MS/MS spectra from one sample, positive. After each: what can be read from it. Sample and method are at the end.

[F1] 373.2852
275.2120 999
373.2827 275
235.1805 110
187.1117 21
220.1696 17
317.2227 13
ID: C23H37N2O2+; most likely C23H36N2O2 as [M+H]+. No structure assigned. Confidence 0.91. RT = 2044 s.
Annotated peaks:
m/z 235.1805 C14H23N2O+
m/z 275.2120 C17H27N2O+ (loss of C6H10O)
m/z 373.2827 precursor

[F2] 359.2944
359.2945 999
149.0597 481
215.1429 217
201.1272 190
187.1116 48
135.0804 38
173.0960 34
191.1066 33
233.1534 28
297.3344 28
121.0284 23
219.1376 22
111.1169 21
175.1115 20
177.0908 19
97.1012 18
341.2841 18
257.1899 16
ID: Formula only (level 4): ion C24H39O2+; adduct uncertain. RT = 2056 s.
Annotated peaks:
m/z 111.1169 C8H15+
m/z 121.0284 C7H5O2+
m/z 135.0804 C9H11O+
m/z 149.0597 C9H9O2+
m/z 173.0960 C12H13O+
m/z 175.1115 C12H15O+
m/z 187.1116 C13H15O+
m/z 191.1066 C12H15O2+
m/z 201.1272 C14H17O+
m/z 215.1429 C15H19O+
m/z 219.1376 C14H19O2+
m/z 233.1534 C15H21O2+
m/z 359.2945 precursor

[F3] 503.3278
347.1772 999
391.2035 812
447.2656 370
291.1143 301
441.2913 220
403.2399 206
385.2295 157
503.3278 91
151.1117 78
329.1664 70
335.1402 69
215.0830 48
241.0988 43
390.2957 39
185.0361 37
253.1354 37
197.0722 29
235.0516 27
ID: C30H48O4P+; most likely C30H47O4P as [M+H]+. No structure assigned. Likely class: Benzene and substituted derivatives. Confidence 0.96. RT = 2078 s.
Annotated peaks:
m/z 151.1117 C10H15O+
m/z 215.0830 C10H16O3P+
m/z 241.0988 C12H18O3P+
m/z 291.1143 C16H20O3P+
m/z 335.1402 C18H24O4P+
m/z 347.1772 C20H28O3P+
m/z 391.2035 C22H32O4P+
m/z 403.2399 C24H36O3P+
m/z 447.2656 C26H40O4P+ (loss of C4H8)
m/z 503.3278 precursor
Possible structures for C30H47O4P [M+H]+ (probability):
bis(2,4-ditert-butylphenyl) 2-hydroxyethyl phosphite, CC(C)(C)c1ccc(OP(OCCO)Oc2ccc(C(C)(C)C)cc2C(C)(C)C)c(C(C)(C)C)c1, p=0.42
other, p=0.58

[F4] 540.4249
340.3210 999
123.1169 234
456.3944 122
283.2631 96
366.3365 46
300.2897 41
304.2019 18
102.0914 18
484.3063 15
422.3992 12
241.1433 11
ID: C31H58NO6+; most likely C31H57NO6 as [M+H]+. No structure assigned. Likely class: Fatty Acyls. Confidence 0.92. RT = 2111 s.
Annotated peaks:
m/z 123.1169 C9H15+
m/z 283.2631 C18H35O2+
m/z 300.2897 C18H38NO2+
m/z 340.3210 C21H42NO2+
m/z 366.3365 C23H44NO2+
Possible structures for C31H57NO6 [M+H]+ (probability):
CCCCCCCCCCCCCCCC(=O)OCCN1C(C)(C)CC(OC(=O)CCC(=O)O)CC1(C)C (in silico), p=0.22
other, p=0.78

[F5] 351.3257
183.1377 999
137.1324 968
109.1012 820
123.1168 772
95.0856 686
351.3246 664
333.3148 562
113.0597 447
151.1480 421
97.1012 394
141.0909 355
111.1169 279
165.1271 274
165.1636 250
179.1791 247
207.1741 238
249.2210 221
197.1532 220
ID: Ion formula C23H43O2+; adduct and structure open. Confidence 0.98. RT = 2116 s.
Annotated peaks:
m/z 95.0856 C7H11+
m/z 97.1012 C7H13+
m/z 109.1012 C8H13+
m/z 111.1169 C8H15+
m/z 113.0597 C6H9O2+
m/z 123.1168 C9H15+
m/z 137.1324 C10H17+
m/z 141.0909 C8H13O2+
m/z 151.1480 C11H19+
m/z 165.1271 C11H17O+
m/z 165.1636 C12H21+
m/z 179.1791 C13H23+
m/z 183.1377 C11H19O2+
m/z 197.1532 C12H21O2+
m/z 207.1741 C14H23O+
m/z 249.2210 C17H29O+
m/z 333.3148 C23H41O+ (loss of H2O)
m/z 351.3246 precursor

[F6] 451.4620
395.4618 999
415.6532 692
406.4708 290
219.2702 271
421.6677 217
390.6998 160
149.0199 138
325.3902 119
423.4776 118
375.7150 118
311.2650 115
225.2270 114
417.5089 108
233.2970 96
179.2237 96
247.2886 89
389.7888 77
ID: Unknown. RT = 2117 s

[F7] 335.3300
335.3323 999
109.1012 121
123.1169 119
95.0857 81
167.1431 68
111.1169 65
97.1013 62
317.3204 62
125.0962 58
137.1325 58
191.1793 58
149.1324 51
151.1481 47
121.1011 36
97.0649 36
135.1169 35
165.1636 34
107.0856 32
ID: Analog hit: Lactobacillic acid | CCCCCCC1CC1CCCCCCCCCC(=O)O | [M+H-H2O]+ | delta +56.0626 | +C4H8. That gives C23H43O+. The link is tentative. RT = 2149 s.
Annotated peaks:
m/z 95.0857 C7H11+
m/z 97.0649 C6H9O+
m/z 97.1013 C7H13+
m/z 107.0856 C8H11+
m/z 109.1012 C8H13+
m/z 111.1169 C8H15+
m/z 121.1011 C9H13+
m/z 123.1169 C9H15+
m/z 125.0962 C8H13O+
m/z 135.1169 C10H15+
m/z 137.1325 C10H17+
m/z 149.1324 C11H17+
m/z 151.1481 C11H19+
m/z 165.1636 C12H21+
m/z 167.1431 C11H19O+
m/z 191.1793 C14H23+
m/z 317.3204 C23H41+ (loss of H2O)
m/z 335.3323 precursor

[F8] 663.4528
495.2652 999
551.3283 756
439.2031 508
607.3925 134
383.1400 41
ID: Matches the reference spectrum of Tris(2,4-di-tert-butylphenyl)phosphate. Formula C42H63O4P, ion [M+H]+, structure CC(C)(C)c1cc(C(C)(C)C)ccc1OP(=O)(Oc1ccc(C(C)(C)C)cc1C(C)(C)C)Oc1ccc(C(C)(C)C)cc1C(C)(C)C. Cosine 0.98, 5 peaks. RT = 2159 s.
Annotated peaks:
m/z 383.1400 C22H24O4P+
m/z 439.2031 C26H32O4P+
m/z 495.2652 C30H40O4P+
m/z 551.3283 C34H48O4P+
m/z 607.3925 C38H56O4P+ (loss of C4H8)

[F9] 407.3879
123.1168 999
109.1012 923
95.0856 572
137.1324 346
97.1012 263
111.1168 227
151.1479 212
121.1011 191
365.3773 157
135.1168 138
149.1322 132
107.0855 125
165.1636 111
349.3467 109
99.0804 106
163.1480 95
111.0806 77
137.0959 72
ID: C27H51O2+; most likely C27H50O2 as [M+H]+. No structure assigned. Confidence 0.91. RT = 2168 s.
Annotated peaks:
m/z 95.0856 C7H11+
m/z 97.1012 C7H13+
m/z 99.0804 C6H11O+
m/z 107.0855 C8H11+
m/z 109.1012 C8H13+
m/z 111.0806 C7H11O+
m/z 111.1168 C8H15+
m/z 121.1011 C9H13+
m/z 123.1168 C9H15+
m/z 135.1168 C10H15+
m/z 137.0959 C9H13O+
m/z 137.1324 C10H17+
m/z 149.1322 C11H17+
m/z 151.1479 C11H19+
m/z 163.1480 C12H19+
m/z 165.1636 C12H21+
m/z 349.3467 C24H45O+ (loss of C3H6O)
m/z 365.3773 C25H49O+ (loss of C2H2O)

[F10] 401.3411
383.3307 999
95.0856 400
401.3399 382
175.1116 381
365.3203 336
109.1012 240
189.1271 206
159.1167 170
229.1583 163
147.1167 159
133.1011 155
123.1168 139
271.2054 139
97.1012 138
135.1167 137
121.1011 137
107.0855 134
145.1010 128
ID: C27H45O2+; most likely C27H44O2 as [M+H]+. No structure assigned. Confidence 0.91. RT = 2173 s.
Annotated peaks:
m/z 95.0856 C7H11+
m/z 97.1012 C7H13+
m/z 107.0855 C8H11+
m/z 109.1012 C8H13+
m/z 121.1011 C9H13+
m/z 123.1168 C9H15+
m/z 133.1011 C10H13+
m/z 135.1167 C10H15+
m/z 145.1010 C11H13+
m/z 147.1167 C11H15+
m/z 159.1167 C12H15+
m/z 175.1116 C12H15O+
m/z 189.1271 C13H17O+
m/z 229.1583 C16H21O+
m/z 271.2054 C19H27O+
m/z 365.3203 C27H41+ (loss of 2 H2O)
m/z 383.3307 C27H43O+ (loss of H2O)
m/z 401.3399 precursor
Possible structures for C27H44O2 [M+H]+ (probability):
CC(C)CCCC(C)C1CCC2C3CC(O)C4=CC(=O)CCC4(C)C3CCC12C, p=0.15
CC(C)CCCC(C)C1CCC2C3CCC45OC4C(=O)CCC5(C)C3CCC12C, p=0.08
CC(C)CCCC(C)C1CCC2C3C(O)CC4=CCC(=O)CC4(C)C3CCC12C, p=0.07
other, p=0.70

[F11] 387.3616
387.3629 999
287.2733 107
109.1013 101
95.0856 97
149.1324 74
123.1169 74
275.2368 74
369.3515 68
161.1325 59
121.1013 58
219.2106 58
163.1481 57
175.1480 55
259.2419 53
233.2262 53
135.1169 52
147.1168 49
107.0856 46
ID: Ion formula C27H47O+; adduct and structure open. Confidence 1.00. RT = 2207 s.
Annotated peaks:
m/z 95.0856 C7H11+
m/z 107.0856 C8H11+
m/z 109.1013 C8H13+
m/z 121.1013 C9H13+
m/z 123.1169 C9H15+
m/z 135.1169 C10H15+
m/z 147.1168 C11H15+
m/z 149.1324 C11H17+
m/z 161.1325 C12H17+
m/z 163.1481 C12H19+
m/z 175.1480 C13H19+
m/z 219.2106 C16H27+
m/z 233.2262 C17H29+
m/z 259.2419 C19H31+
m/z 275.2368 C19H31O+
m/z 287.2733 C21H35+
m/z 369.3515 C27H45+ (loss of H2O)
m/z 387.3629 precursor

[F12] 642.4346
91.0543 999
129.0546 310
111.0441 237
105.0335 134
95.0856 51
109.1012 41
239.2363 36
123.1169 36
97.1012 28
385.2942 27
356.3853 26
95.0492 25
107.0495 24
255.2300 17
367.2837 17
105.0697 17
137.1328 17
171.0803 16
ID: C38H60NO7+; most likely C38H56O7 as [M+NH4]+. No structure assigned. Confidence 0.95. RT = 2214 s.
Annotated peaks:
m/z 91.0543 C7H7+
m/z 95.0856 C7H11+
m/z 105.0335 C7H5O+
m/z 109.1012 C8H13+
m/z 111.0441 C6H7O2+
m/z 129.0546 C6H9O3+
Possible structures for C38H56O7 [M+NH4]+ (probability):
CCCCCCCCCCCCCCCCCC(=O)OCC(O)C1OC(c2ccccc2)OC2COC(c3ccccc3)OC21, p=0.06
CC(C)CCCCCCCCCCCCCCC(=O)OCC(O)C1OC(c2ccccc2)OC2COC(c3ccccc3)OC21, p=0.04
other, p=0.90

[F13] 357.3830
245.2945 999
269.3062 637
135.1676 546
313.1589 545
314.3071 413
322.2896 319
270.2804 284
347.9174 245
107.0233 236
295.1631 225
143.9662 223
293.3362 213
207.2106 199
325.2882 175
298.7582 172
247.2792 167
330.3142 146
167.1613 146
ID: Unknown. RT = 2217 s

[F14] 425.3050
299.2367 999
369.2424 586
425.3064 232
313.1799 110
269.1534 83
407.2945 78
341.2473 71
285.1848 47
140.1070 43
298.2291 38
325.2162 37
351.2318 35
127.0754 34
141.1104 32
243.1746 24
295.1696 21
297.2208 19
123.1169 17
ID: Ion formula C28H41O3+; adduct and structure open. Confidence 0.94. RT = 2224 s.
Annotated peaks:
m/z 269.1534 C18H21O2+
m/z 285.1848 C19H25O2+
m/z 299.2367 C21H31O+
m/z 313.1799 C20H25O3+
m/z 341.2473 C23H33O2+ (loss of C5H8O)
m/z 369.2424 C24H33O3+ (loss of C4H8)
m/z 407.2945 C28H39O2+ (loss of H2O)
m/z 425.3064 precursor

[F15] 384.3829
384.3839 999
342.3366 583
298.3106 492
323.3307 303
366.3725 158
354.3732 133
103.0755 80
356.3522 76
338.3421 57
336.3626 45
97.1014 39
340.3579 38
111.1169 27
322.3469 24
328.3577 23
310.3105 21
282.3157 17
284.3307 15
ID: Best ion formula, uncertain: C24H50NO2+. Confidence 0.79. RT = 2237 s.
Annotated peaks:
m/z 97.1014 C7H13+
m/z 103.0755 C5H11O2+
m/z 111.1169 C8H15+
m/z 298.3106 C19H40NO+ (loss of C5H10O)
m/z 322.3469 C22H44N+ (loss of C2H6O2)
m/z 323.3307 C22H43O+ (loss of C2H7NO)
m/z 336.3626 C23H46N+ (loss of CH4O2)
m/z 338.3421 C22H44NO+ (loss of C2H6O)
m/z 340.3579 C22H46NO+ (loss of C2H4O)
m/z 342.3366 C21H44NO2+ (loss of C3H6)
m/z 354.3732 C23H48NO+ (loss of CH2O)
m/z 356.3522 C22H46NO2+ (loss of C2H4)
m/z 366.3725 C24H48NO+ (loss of H2O)
m/z 384.3839 precursor

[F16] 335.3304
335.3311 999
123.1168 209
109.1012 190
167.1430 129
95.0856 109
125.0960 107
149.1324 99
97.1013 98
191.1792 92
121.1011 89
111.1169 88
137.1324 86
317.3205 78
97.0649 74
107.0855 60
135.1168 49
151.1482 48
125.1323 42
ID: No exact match. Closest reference: Lactobacillic acid, CCCCCCC1CC1CCCCCCCCCC(=O)O ([M+H-H2O]+ 279.2682), shifted by +56.0626 (+C4H8). That gives C23H43O+. The link is tentative. RT = 2262 s.
Annotated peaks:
m/z 95.0856 C7H11+
m/z 97.0649 C6H9O+
m/z 97.1013 C7H13+
m/z 107.0855 C8H11+
m/z 109.1012 C8H13+
m/z 111.1169 C8H15+
m/z 121.1011 C9H13+
m/z 123.1168 C9H15+
m/z 125.0960 C8H13O+
m/z 125.1323 C9H17+
m/z 135.1168 C10H15+
m/z 137.1324 C10H17+
m/z 149.1324 C11H17+
m/z 151.1482 C11H19+
m/z 167.1430 C11H19O+
m/z 191.1792 C14H23+
m/z 317.3205 C23H41+ (loss of H2O)
m/z 335.3311 precursor

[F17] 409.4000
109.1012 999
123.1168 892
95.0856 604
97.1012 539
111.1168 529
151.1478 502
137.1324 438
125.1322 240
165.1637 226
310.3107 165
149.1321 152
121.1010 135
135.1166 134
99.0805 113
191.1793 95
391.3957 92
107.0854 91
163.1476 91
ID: C27H53O2+; most likely C27H52O2 as [M+H]+. No structure assigned. Confidence 0.94. RT = 2286 s.
Annotated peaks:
m/z 95.0856 C7H11+
m/z 97.1012 C7H13+
m/z 99.0805 C6H11O+
m/z 107.0854 C8H11+
m/z 109.1012 C8H13+
m/z 111.1168 C8H15+
m/z 121.1010 C9H13+
m/z 123.1168 C9H15+
m/z 125.1322 C9H17+
m/z 135.1166 C10H15+
m/z 137.1324 C10H17+
m/z 149.1321 C11H17+
m/z 151.1478 C11H19+
m/z 163.1476 C12H19+
m/z 165.1637 C12H21+
m/z 191.1793 C14H23+
m/z 391.3957 C27H51O+ (loss of H2O)

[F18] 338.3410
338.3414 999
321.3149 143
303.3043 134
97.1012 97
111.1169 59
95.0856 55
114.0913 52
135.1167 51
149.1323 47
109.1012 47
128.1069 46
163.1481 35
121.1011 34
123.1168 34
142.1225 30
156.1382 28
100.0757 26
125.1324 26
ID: Lipid FA 22:1 amide (C22H43NO, [M+H]+), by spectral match. The chain is known only by its carbons and double bonds. RT = 2350 s.
Annotated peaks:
m/z 95.0856 C7H11+
m/z 97.1012 C7H13+
m/z 100.0757 C5H10NO+
m/z 109.1012 C8H13+
m/z 111.1169 C8H15+
m/z 114.0913 C6H12NO+
m/z 121.1011 C9H13+
m/z 123.1168 C9H15+
m/z 125.1324 C9H17+
m/z 128.1069 C7H14NO+
m/z 135.1167 C10H15+
m/z 142.1225 C8H16NO+
m/z 149.1323 C11H17+
m/z 156.1382 C9H18NO+
m/z 163.1481 C12H19+
m/z 303.3043 C22H39+ (loss of H2O + NH3)
m/z 321.3149 C22H41O+ (loss of NH3)
m/z 338.3414 precursor

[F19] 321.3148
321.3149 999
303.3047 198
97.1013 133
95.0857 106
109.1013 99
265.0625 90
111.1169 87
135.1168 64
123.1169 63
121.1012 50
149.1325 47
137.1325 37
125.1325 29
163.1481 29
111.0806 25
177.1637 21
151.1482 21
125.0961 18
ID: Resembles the [M+H-H2O]+ spectrum of Lactobacillic acid (CCCCCCC1CC1CCCCCCCCCC(=O)O, m/z 279.2682); the precursor differs by +C3H6. That gives C22H41O+. RT = 2363 s.
Annotated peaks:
m/z 95.0857 C7H11+
m/z 97.1013 C7H13+
m/z 109.1013 C8H13+
m/z 111.0806 C7H11O+
m/z 111.1169 C8H15+
m/z 121.1012 C9H13+
m/z 123.1169 C9H15+
m/z 125.0961 C8H13O+
m/z 125.1325 C9H17+
m/z 135.1168 C10H15+
m/z 137.1325 C10H17+
m/z 149.1325 C11H17+
m/z 151.1482 C11H19+
m/z 163.1481 C12H19+
m/z 177.1637 C13H21+
m/z 303.3047 C22H39+ (loss of H2O)
m/z 321.3149 precursor

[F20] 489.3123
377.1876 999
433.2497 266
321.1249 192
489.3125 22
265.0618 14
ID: C29H46O4P+; most likely C29H45O4P as [M+H]+. No structure assigned. Confidence 0.92. RT = 2365 s.
Annotated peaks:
m/z 321.1249 C17H22O4P+
m/z 377.1876 C21H30O4P+
m/z 433.2497 C25H38O4P+ (loss of C4H8)
m/z 489.3125 precursor
Possible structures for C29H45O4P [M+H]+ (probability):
bis(2,4-ditert-butylphenyl) methyl phosphate, COP(=O)(Oc1ccc(C(C)(C)C)cc1C(C)(C)C)Oc1ccc(C(C)(C)C)cc1C(C)(C)C, p=0.31
other, p=0.69

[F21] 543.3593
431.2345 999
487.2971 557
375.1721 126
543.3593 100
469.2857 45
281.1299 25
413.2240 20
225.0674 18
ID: C33H52O4P+; most likely C33H51O4P as [M+H]+. No structure assigned. Confidence 0.91. RT = 2369 s.
Annotated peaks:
m/z 375.1721 C21H28O4P+
m/z 431.2345 C25H36O4P+
m/z 469.2857 C29H42O3P+ (loss of C4H10O)
m/z 487.2971 C29H44O4P+ (loss of C4H8)
m/z 543.3593 precursor
Possible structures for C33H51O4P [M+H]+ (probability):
CCC(C)OP1(=O)Oc2c(cc(C(C)(C)C)cc2C(C)(C)C)Cc2cc(C(C)(C)C)cc(C(C)(C)C)c2O1, p=0.14
other, p=0.86

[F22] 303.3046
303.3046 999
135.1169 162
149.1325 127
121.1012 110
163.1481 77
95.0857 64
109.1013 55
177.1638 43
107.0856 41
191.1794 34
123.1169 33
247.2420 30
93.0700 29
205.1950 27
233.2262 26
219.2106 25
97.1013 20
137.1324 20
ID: Ion formula C22H39+; adduct and structure open. Confidence 1.00. RT = 2376 s.
Annotated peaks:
m/z 93.0700 C7H9+
m/z 95.0857 C7H11+
m/z 97.1013 C7H13+
m/z 107.0856 C8H11+
m/z 109.1013 C8H13+
m/z 121.1012 C9H13+
m/z 123.1169 C9H15+
m/z 135.1169 C10H15+
m/z 137.1324 C10H17+
m/z 149.1325 C11H17+
m/z 163.1481 C12H19+
m/z 177.1638 C13H21+
m/z 191.1794 C14H23+
m/z 205.1950 C15H25+ (loss of C7H14)
m/z 219.2106 C16H27+ (loss of C6H12)
m/z 233.2262 C17H29+ (loss of C5H10)
m/z 247.2420 C18H31+ (loss of C4H8)
m/z 303.3046 precursor
Possible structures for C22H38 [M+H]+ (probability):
CCC=CCC=CCC=CCC=CCCCCCCCCC (in silico), p=0.11
other, p=0.89

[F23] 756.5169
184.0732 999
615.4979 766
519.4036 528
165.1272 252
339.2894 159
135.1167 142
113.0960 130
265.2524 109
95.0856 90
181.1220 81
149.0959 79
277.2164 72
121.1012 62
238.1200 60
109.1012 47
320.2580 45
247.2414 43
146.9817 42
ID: Ion formula C41H75NO9P+; adduct and structure open. Confidence 0.93. RT = 2435 s.
Annotated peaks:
m/z 95.0856 C7H11+
m/z 109.1012 C8H13+
m/z 113.0960 C7H13O+
m/z 121.1012 C9H13+
m/z 135.1167 C10H15+
m/z 149.0959 C10H13O+
m/z 165.1272 C11H17O+
m/z 181.1220 C11H17O2+
m/z 184.0732 C5H15NO4P+
m/z 238.1200 C9H21NO4P+
m/z 247.2414 C18H31+
m/z 265.2524 C18H33O+
m/z 277.2164 C18H29O2+
m/z 320.2580 C20H34NO2+
m/z 339.2894 C21H39O3+
m/z 519.4036 C32H55O5+
m/z 615.4979 C39H67O5+

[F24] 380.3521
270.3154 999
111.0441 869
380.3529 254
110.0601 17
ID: C24H46NO2+; most likely C24H45NO2 as [M+H]+. No structure assigned. Confidence 0.92. RT = 2469 s.
Annotated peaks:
m/z 111.0441 C6H7O2+
m/z 270.3154 C18H40N+
m/z 380.3529 precursor
Possible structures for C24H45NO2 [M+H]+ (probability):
CCCCCCCCCCCCCCCCCCNCc1ccc(CO)o1 (in silico), p=0.23
other, p=0.77

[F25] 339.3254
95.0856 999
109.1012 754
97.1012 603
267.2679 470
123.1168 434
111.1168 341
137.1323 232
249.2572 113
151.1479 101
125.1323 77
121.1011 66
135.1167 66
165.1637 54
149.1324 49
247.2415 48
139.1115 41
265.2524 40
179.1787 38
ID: C22H43O2+; most likely C22H42O2 as [M+H]+. No structure assigned. Confidence 0.70. RT = 2560 s.
Annotated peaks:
m/z 95.0856 C7H11+
m/z 97.1012 C7H13+
m/z 109.1012 C8H13+
m/z 111.1168 C8H15+
m/z 121.1011 C9H13+
m/z 123.1168 C9H15+
m/z 125.1323 C9H17+
m/z 135.1167 C10H15+
m/z 137.1323 C10H17+
m/z 139.1115 C9H15O+
m/z 149.1324 C11H17+
m/z 151.1479 C11H19+
m/z 165.1637 C12H21+
m/z 249.2572 C18H33+ (loss of C4H10O2)
m/z 267.2679 C18H35O+ (loss of C4H8O)

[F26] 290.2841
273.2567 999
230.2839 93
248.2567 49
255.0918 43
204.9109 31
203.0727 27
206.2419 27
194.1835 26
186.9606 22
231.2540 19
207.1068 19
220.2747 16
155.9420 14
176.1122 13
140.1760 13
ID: Ion formula C20H36N+; adduct and structure open. Confidence 0.97. RT = 2592 s.
Annotated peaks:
m/z 273.2567 C20H33+ (loss of NH3)

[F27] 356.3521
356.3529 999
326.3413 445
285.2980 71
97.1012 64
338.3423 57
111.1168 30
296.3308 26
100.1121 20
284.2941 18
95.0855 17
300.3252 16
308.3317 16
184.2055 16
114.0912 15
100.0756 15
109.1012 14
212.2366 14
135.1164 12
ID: C22H46NO2+; most likely C22H45NO2 as [M+H]+. No structure assigned. Confidence 0.95. RT = 2596 s.
Annotated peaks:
m/z 97.1012 C7H13+
m/z 100.1121 C6H14N+
m/z 111.1168 C8H15+
m/z 284.2941 C18H38NO+ (loss of C4H8O)
m/z 296.3308 C20H42N+ (loss of C2H4O2)
m/z 326.3413 C21H44NO+ (loss of CH2O)
m/z 338.3423 C22H44NO+ (loss of H2O)
m/z 356.3529 precursor

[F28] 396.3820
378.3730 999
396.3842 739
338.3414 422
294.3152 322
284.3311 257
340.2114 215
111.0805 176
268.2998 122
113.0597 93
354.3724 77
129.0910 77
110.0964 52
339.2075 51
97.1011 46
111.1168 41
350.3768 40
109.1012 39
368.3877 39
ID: Level 4: C25H49NO2 | [M+H]+. RT = 2626 s.
Annotated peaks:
m/z 97.1011 C7H13+
m/z 110.0964 C7H12N+
m/z 111.0805 C7H11O+
m/z 111.1168 C8H15+
m/z 113.0597 C6H9O2+
m/z 129.0910 C7H13O2+
m/z 268.2998 C18H38N+
m/z 284.3311 C19H42N+
m/z 294.3152 C20H40N+
m/z 338.3414 C22H44NO+ (loss of C3H6O)
m/z 354.3724 C23H48NO+ (loss of C2H2O)
m/z 378.3730 C25H48NO+ (loss of H2O)
m/z 396.3842 precursor

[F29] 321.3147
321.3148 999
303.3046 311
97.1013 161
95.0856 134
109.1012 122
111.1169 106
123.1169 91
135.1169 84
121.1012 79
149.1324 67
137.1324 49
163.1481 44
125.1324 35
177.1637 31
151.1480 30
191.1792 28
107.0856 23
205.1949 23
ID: Ion formula C22H41O+; adduct and structure open. Confidence 1.00. RT = 2629 s.
Annotated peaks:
m/z 95.0856 C7H11+
m/z 97.1013 C7H13+
m/z 107.0856 C8H11+
m/z 109.1012 C8H13+
m/z 111.1169 C8H15+
m/z 121.1012 C9H13+
m/z 123.1169 C9H15+
m/z 125.1324 C9H17+
m/z 135.1169 C10H15+
m/z 137.1324 C10H17+
m/z 149.1324 C11H17+
m/z 151.1480 C11H19+
m/z 163.1481 C12H19+
m/z 177.1637 C13H21+
m/z 191.1792 C14H23+
m/z 205.1949 C15H25+
m/z 303.3046 C22H39+ (loss of H2O)
m/z 321.3148 precursor

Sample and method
Source: Homo sapiens
Instrument: LTQ Orbitrap Velos
Run details: material: primary human airway epithelial cells; time: 24 h; method: lipidomics LC-MS/MS positive mode, HSS T3 column, LTQ Orbitrap Velos; treatment: icMERS-CoV infection
Dataset: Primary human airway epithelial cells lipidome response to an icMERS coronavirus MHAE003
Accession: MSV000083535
